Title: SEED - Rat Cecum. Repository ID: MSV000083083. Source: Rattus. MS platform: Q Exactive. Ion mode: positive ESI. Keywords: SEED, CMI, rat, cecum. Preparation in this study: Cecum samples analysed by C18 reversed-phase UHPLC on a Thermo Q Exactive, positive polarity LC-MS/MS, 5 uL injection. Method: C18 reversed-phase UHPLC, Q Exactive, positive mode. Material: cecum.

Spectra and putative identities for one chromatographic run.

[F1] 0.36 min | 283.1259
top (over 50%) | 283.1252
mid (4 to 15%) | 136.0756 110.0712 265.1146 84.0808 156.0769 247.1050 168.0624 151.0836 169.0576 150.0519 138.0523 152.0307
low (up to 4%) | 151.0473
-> The ion is C11H20N2NaO5+. Another ion of the same compound would help confirm this. (p = 0.91).
Peak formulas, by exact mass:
  84.0808 = C5H10N+
  136.0756 = C8H10NO+
  138.0523 = C5H9NNaO2+
  150.0519 = C6H9NNaO2+
  151.0473 = C5H8N2NaO2+
  151.0836 = C6H12N2NaO+
  168.0624 = C6H11NNaO3+
  169.0576 = C5H10N2NaO3+
  283.1252 = precursor

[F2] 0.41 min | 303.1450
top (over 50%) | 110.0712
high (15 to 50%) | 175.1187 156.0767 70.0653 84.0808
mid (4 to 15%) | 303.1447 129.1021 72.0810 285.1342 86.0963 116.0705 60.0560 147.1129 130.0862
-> Ion C15H19N4O3+, likely [M+H]+ of C15H18N4O3; structure open. Class: Carboxylic acids and derivatives. (p = 0.91).
Peak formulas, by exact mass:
  70.0653 = C4H8N+
  72.0810 = C4H10N+
  84.0808 = C5H10N+
  86.0963 = C5H12N+
  110.0712 = C5H8N3+
  116.0705 = C5H10NO2+
  129.1021 = C6H13N2O+
  130.0862 = C6H12NO2+
  156.0767 = C6H10N3O2+
  285.1342 = C15H17N4O2+ loss of H2O
  303.1447 = precursor
Candidates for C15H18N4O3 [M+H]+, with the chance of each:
  Histidinyl-Phenylalanine, NC(Cc1cnc[nH]1)C(=O)NC(Cc1ccccc1)C(=O)O (0.17)
  Phe-his, NC(Cc1ccccc1)C(=O)NC(Cc1cnc[nH]1)C(=O)O (0.06)
  none of these (0.77)

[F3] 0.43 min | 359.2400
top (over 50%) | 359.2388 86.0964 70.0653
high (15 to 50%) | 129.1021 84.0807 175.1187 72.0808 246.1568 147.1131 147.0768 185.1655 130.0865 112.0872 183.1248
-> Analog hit: leucylisoleucylarginine | CCC(C)C(NC(=O)C(N)CC(C)C)C(=O)NC(CCCN=C(N)N)C(=O)O | [M+H]+ | delta -42.0470 | -C3H6. Formula C15H30N6O4, [M+H]+. The scaffold is a hypothesis.
Peak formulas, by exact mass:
  70.0653 = C4H8N+
  72.0808 = C4H10N+
  84.0807 = C5H10N+
  86.0964 = C5H12N+
  112.0872 = C5H10N3+
  129.1021 = C6H13N2O+
  130.0865 = C6H12NO2+
  147.1131 = C6H15N2O2+
  175.1187 = C6H15N4O2+
  246.1568 = C9H20N5O3+
  359.2388 = precursor

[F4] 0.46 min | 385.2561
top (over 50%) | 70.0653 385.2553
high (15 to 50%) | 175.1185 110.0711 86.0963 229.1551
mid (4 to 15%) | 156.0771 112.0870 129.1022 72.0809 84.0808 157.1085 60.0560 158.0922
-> [M+H]+ of C17H32N6O4; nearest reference CCC(C)C(N)C(=O)N1CCCC1C(=O)NC(CCCN=C(N)N)C(=O)O, or a close isomer.
Peak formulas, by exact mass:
  70.0653 = C4H8N+
  72.0809 = C4H10N+
  84.0808 = C5H10N+
  86.0963 = C5H12N+
  110.0711 = C5H8N3+
  112.0870 = C5H10N3+
  157.1085 = C6H13N4O+
  158.0922 = C6H12N3O2+
  175.1185 = C6H15N4O2+
  229.1551 = C11H21N2O3+
  385.2553 = precursor

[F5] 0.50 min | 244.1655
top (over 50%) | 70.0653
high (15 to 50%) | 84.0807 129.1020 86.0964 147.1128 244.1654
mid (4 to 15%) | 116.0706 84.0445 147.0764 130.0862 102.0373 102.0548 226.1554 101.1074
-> Ion C11H22N3O3+, likely [M+H]+ of C11H21N3O3; structure open. Class: Carboxylic acids and derivatives. (p = 0.94).
Peak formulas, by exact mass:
  70.0653 = C4H8N+
  84.0445 = C4H6NO+
  84.0807 = C5H10N+
  86.0964 = C5H12N+
  101.1074 = C5H13N2+
  102.0548 = C4H8NO2+
  116.0706 = C5H10NO2+
  129.1020 = C6H13N2O+
  130.0862 = C6H12NO2+
  147.0764 = C5H11N2O3+ loss of C6H11N
  147.1128 = C6H15N2O2+ loss of C5H7NO
  226.1554 = C11H20N3O2+ loss of H2O
  244.1654 = precursor
Candidates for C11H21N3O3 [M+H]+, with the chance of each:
  Lysylproline, NCCCCC(N)C(=O)N1CCCC1C(=O)O (0.16)
  prolyllysine, NCCCCC(NC(=O)C1CCCN1)C(=O)O (0.14)
  none of these (0.70)
